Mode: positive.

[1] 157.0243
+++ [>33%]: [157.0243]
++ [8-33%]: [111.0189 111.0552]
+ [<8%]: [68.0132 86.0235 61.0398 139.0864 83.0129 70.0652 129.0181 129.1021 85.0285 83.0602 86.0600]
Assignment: Likely formula C5H4N2O4 ([M+H]+, ion C5H5N2O4+). Retention 148 s.
Annotated peaks: 68.0132 C3H2NO+; 83.0129 C4H3O2+; 85.0285 C4H5O2+; 86.0235 C3H4NO2+; 111.0189 C4H3N2O2+; 157.0243 C5H5N2O4+ (precursor)
Possible structures for C5H4N2O4 [M+H]+ (probability): 31% Orotic acid, O=C(O)c1cc(O)nc(O)n1; 7% 5-hydroxy-6-oxo-1H-pyrimidine-2-carboxylic acid, O=C(O)c1ncc(O)c(=O)[nH]1; 3% 5,6-dioxo-1,4-dihydropyrazine-2-carboxylic acid, O=C(O)c1c[nH]c(=O)c(=O)[nH]1; 59% not listed

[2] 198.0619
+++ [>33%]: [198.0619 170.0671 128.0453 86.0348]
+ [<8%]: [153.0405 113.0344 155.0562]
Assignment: Likely formula C6H7N5O3 ([M+H]+, ion C6H8N5O3+). Retention 148 s.
Annotated peaks: 113.0344 C4H5N2O2+; 128.0453 C4H6N3O2+; 153.0405 C5H5N4O2+; 155.0562 C5H7N4O2+; 170.0671 C5H8N5O2+; 198.0619 C6H8N5O3+ (precursor)
Possible structures for C6H7N5O3 [M+H]+ (probability): 5% CN1C(=O)NC(=O)C12N=C(N)NC2=O; 5% CN1C(=O)NC2=NNC=NC2(O)C1=O; 90% not listed

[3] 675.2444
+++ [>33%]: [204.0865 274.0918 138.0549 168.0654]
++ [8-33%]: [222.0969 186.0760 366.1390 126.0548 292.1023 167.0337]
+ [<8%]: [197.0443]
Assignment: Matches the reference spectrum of 3'-SLN. Formula C25H42N2O19, ion [M+H]+, structure C1(OC2(C(=O)O)CC(O)C(NC(C)=O)C(C(O)C(O)CO)O2)C(O)C(CO)OC(OC2C(CO)OC(O)C(NC(C)=O)C2O)C1O. The spectrum does not separate it from 6'-SLN (CC(=O)NC1C(O)OC(CO)C(OC2OC(COC3(C(=O)O)CC(O)C(NC(C)=O)C(C(O)C(O)CO)O3)C(O)C(O)C2O)C1O). Retention 149 s.
Annotated peaks: 126.0548 C6H8NO2+; 138.0549 C7H8NO2+; 167.0337 C8H7O4+; 168.0654 C8H10NO3+; 186.0760 C8H12NO4+; 197.0443 C9H9O5+; 204.0865 C8H14NO5+; 222.0969 C8H16NO6+; 274.0918 C11H16NO7+; 292.1023 C11H18NO8+; 366.1390 C14H24NO10+

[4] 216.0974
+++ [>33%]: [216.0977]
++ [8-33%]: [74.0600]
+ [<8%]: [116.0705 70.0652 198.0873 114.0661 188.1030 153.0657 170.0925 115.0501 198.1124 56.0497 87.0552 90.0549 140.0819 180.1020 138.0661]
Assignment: Tentative composition C8H14N3O4+. Retention 149 s.
Annotated peaks: 56.0497 C3H6N+; 70.0652 C4H8N+; 74.0600 C3H8NO+; 87.0552 C3H7N2O+; 90.0549 C3H8NO2+; 114.0661 C4H8N3O+; 115.0501 C4H7N2O2+; 116.0705 C5H10NO2+; 138.0661 C6H8N3O+; 140.0819 C6H10N3O+; 153.0657 C7H9N2O2+; 170.0925 C7H12N3O2+; 188.1030 C7H14N3O3+; 198.0873 C8H12N3O3+; 216.0977 C8H14N3O4+ (precursor)

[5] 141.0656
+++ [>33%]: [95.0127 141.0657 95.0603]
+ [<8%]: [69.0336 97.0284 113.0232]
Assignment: The ion is C6H9N2O2+. Retention 150 s.
Annotated peaks: 69.0336 C4H5O+; 95.0127 C5H3O2+; 95.0603 C5H7N2+; 97.0284 C5H5O2+; 141.0657 C6H9N2O2+ (precursor)

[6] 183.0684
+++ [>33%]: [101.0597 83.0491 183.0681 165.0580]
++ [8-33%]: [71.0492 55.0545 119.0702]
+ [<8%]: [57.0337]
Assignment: Likely formula C6H14O4S ([M+H]+, ion C6H15O4S+). Retention 152 s.
Annotated peaks: 55.0545 C4H7+; 57.0337 C3H5O+; 71.0492 C4H7O+; 83.0491 C5H7O+; 101.0597 C5H9O2+; 119.0702 C5H11O3+; 165.0580 C6H13O3S+; 183.0681 C6H15O4S+ (precursor)

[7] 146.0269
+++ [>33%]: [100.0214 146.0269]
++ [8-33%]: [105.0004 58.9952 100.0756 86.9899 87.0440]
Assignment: The ion is C5H8NO2S+. Class: Carboxylic acids and derivatives. May be an in-source fragment. Retention 152 s.
Annotated peaks: 58.9952 C2H3S+; 86.9899 C3H3OS+; 87.0440 C4H7O2+; 100.0214 C4H6NS+; 105.0004 C3H5O2S+; 146.0269 C5H8NO2S+ (precursor)

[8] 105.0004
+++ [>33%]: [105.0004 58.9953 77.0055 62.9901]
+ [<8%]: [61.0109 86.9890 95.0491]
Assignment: The ion is C3H5O2S+. May be an in-source fragment of scan 7. Retention 152 s.
Annotated peaks: 58.9953 C2H3S+; 61.0109 C2H5S+; 62.9901 CH3OS+; 77.0055 C2H5OS+; 86.9890 C3H3OS+; 105.0004 C3H5O2S+ (precursor)

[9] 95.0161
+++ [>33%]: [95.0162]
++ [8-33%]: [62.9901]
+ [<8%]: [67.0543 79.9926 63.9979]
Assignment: The ion is C2H7O2S+. Retention 153 s.
Annotated peaks: 62.9901 CH3OS+; 95.0162 C2H7O2S+ (precursor)

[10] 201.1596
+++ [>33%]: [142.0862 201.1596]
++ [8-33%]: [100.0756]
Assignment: The ion is C10H21N2O2+. Retention 154 s.
Annotated peaks: 100.0756 C5H10NO+; 142.0862 C7H12NO2+; 201.1596 C10H21N2O2+ (precursor)
Possible structures for C10H21N2O2 [M]+ (probability): 14% CC(=O)CC(C[N+](C)(C)C)NC(C)=O (in silico); 5% CC(=O)NC(=O)CCCC[N+](C)(C)C (in silico); 81% not listed

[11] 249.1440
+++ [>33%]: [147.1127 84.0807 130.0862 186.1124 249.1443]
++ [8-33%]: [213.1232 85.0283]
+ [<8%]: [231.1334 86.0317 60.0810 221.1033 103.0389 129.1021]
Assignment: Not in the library, but it fragments like C4:0 N-Acyl Lysine (CCCC(=O)NCCCCC(N)C(=O)O) offset by +31.9898 = +O2. Likely C10H20N2O5, observed as [M+H]+. Treat the relationship as a lead only. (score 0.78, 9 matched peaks). Retention 155 s.
Annotated peaks: 84.0807 C5H10N+; 103.0389 C4H7O3+; 129.1021 C6H13N2O+; 130.0862 C6H12NO2+; 147.1127 C6H15N2O2+; 186.1124 C9H16NO3+; 213.1232 C10H17N2O3+; 231.1334 C10H19N2O4+; 249.1443 C10H21N2O5+ (precursor)

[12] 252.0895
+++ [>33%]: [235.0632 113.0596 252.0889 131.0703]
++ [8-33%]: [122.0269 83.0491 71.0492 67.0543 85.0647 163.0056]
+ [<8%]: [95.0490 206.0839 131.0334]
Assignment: Likely formula C9H17NO5S ([M+H]+, ion C9H18NO5S+). Retention 155 s.
Annotated peaks: 67.0543 C5H7+; 71.0492 C4H7O+; 83.0491 C5H7O+; 85.0647 C5H9O+; 95.0490 C6H7O+; 113.0596 C6H9O2+; 122.0269 C3H8NO2S+; 131.0334 C5H7O4+; 131.0703 C6H11O3+; 163.0056 C5H7O4S+; 206.0839 C8H16NO3S+; 235.0632 C9H15O5S+; 252.0889 C9H18NO5S+ (precursor)

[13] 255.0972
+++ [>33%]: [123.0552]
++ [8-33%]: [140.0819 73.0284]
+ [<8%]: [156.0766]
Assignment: Putatively Nicotinamide riboside (C11H15N2O5, [M]+): NC(=O)c1ccc[n+](C2OC(CO)C(O)C2O)c1. Retention 156 s.
Annotated peaks: 73.0284 C3H5O2+; 123.0552 C6H7N2O+

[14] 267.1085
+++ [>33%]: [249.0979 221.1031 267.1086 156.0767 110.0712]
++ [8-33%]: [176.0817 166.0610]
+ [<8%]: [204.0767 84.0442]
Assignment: The ion is C11H15N4O4+. Retention 156 s.
Annotated peaks: 84.0442 C4H6NO+; 110.0712 C5H8N3+; 156.0767 C6H10N3O2+; 166.0610 C7H8N3O2+; 176.0817 C9H10N3O+; 204.0767 C10H10N3O2+; 221.1031 C10H13N4O2+; 249.0979 C11H13N4O3+; 267.1086 C11H15N4O4+ (precursor)
Possible structures (probability): 6% O=C1CCC(C(=O)NC(Cc2cnc[nH]2)C(=O)O)N1 as [M+H]+; 6% Glutamylhistidine, NC(CCC(=O)O)C(=O)NC(Cc1c[nH]cn1)C(=O)O as [M+H-H2O]+; 88% not listed

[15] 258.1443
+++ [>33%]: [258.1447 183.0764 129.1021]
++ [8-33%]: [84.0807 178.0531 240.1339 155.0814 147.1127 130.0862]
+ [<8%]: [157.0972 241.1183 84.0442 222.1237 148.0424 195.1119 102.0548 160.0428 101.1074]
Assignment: The ion is C11H20N3O4+. Retention 158 s.
Annotated peaks: 84.0442 C4H6NO+; 84.0807 C5H10N+; 101.1074 C5H13N2+; 102.0548 C4H8NO2+; 129.1021 C6H13N2O+; 130.0862 C6H12NO2+; 147.1127 C6H15N2O2+; 155.0814 C7H11N2O2+; 157.0972 C7H13N2O2+; 183.0764 C8H11N2O3+; 195.1119 C10H15N2O2+; 222.1237 C11H16N3O2+; 240.1339 C11H18N3O3+; 241.1183 C11H17N2O4+; 258.1447 C11H20N3O4+ (precursor)

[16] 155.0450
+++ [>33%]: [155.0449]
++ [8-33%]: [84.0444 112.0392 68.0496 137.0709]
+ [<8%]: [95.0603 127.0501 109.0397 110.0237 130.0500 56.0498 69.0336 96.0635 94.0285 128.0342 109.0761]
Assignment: The ion is C6H7N2O3+. Retention 159 s.
Annotated peaks: 56.0498 C3H6N+; 68.0496 C4H6N+; 69.0336 C4H5O+; 84.0444 C4H6NO+; 94.0285 C5H4NO+; 109.0397 C5H5N2O+; 110.0237 C5H4NO2+; 112.0392 C5H6NO2+; 127.0501 C5H7N2O2+; 128.0342 C5H6NO3+; 155.0449 C6H7N2O3+ (precursor)

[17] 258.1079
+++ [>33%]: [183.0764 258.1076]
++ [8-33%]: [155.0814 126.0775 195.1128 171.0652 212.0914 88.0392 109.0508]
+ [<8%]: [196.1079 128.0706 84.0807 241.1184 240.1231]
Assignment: Likely formula C10H15N3O5 ([M+H]+, ion C10H16N3O5+). Retention 161 s.
Annotated peaks: 84.0807 C5H10N+; 88.0392 C3H6NO2+; 128.0706 C6H10NO2+; 155.0814 C7H11N2O2+; 171.0652 C8H11O4+; 183.0764 C8H11N2O3+; 196.1079 C9H14N3O2+; 258.1076 C10H16N3O5+ (precursor)

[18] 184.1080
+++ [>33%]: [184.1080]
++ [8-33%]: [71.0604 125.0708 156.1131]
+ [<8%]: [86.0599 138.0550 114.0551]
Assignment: Likely formula C8H13N3O2 ([M+H]+, ion C8H14N3O2+). Retention 161 s.
Annotated peaks: 71.0604 C3H7N2+; 86.0599 C4H8NO+; 114.0551 C5H8NO2+; 125.0708 C6H9N2O+; 138.0550 C7H8NO2+; 156.1131 C7H14N3O+; 184.1080 C8H14N3O2+ (precursor)

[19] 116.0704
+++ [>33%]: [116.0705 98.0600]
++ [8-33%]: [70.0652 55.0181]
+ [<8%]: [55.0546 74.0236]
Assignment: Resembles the [M+H]+ spectrum of 5-aminolevulinic acid (NCC(=O)CCC(=O)O, m/z 132.0655); the precursor differs by -O. Likely C5H9NO2, observed as [M+H]+. Suggests one oxygen fewer (a deoxy form). The formula is firmer than the structure. Retention 163 s.
Annotated peaks: 55.0181 C3H3O+; 55.0546 C4H7+; 70.0652 C4H8N+; 98.0600 C5H8NO+; 116.0705 C5H10NO2+ (precursor)

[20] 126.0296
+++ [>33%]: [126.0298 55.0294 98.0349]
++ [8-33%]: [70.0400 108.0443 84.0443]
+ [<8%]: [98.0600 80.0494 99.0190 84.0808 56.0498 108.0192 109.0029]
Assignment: Likely formula C4H3N3O2 ([M+H]+, ion C4H4N3O2+). Retention 163 s.
Annotated peaks: 55.0294 C2H3N2+; 98.0349 C3H4N3O+; 99.0190 C3H3N2O2+; 108.0192 C4H2N3O+; 109.0029 C4HN2O2+; 126.0298 C4H4N3O2+ (precursor)
Possible structures for C4H3N3O2 [M+H]+ (probability): 11% 5-iminopyrimidine-2,4-dione, N=C1C=NC(=O)NC1=O; 4% NC1=NC(=O)C(=O)N=C1 (in silico); 3% O=c1[nH]c2conc2[nH]1 (in silico); 3% 4,6-dihydroimidazo[4,5-d][1,3]oxazol-5-one, O=c1[nH]c2ncoc2[nH]1; 79% not listed

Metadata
Organism or sample type: Homo sapiens
This injection: method: LC-MS/MS positive, data-dependent MS2 setting IE1; material: urine; treatment: smokers
Project: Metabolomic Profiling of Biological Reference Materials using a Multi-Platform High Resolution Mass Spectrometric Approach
Tags: Metabolomics, Biofluid
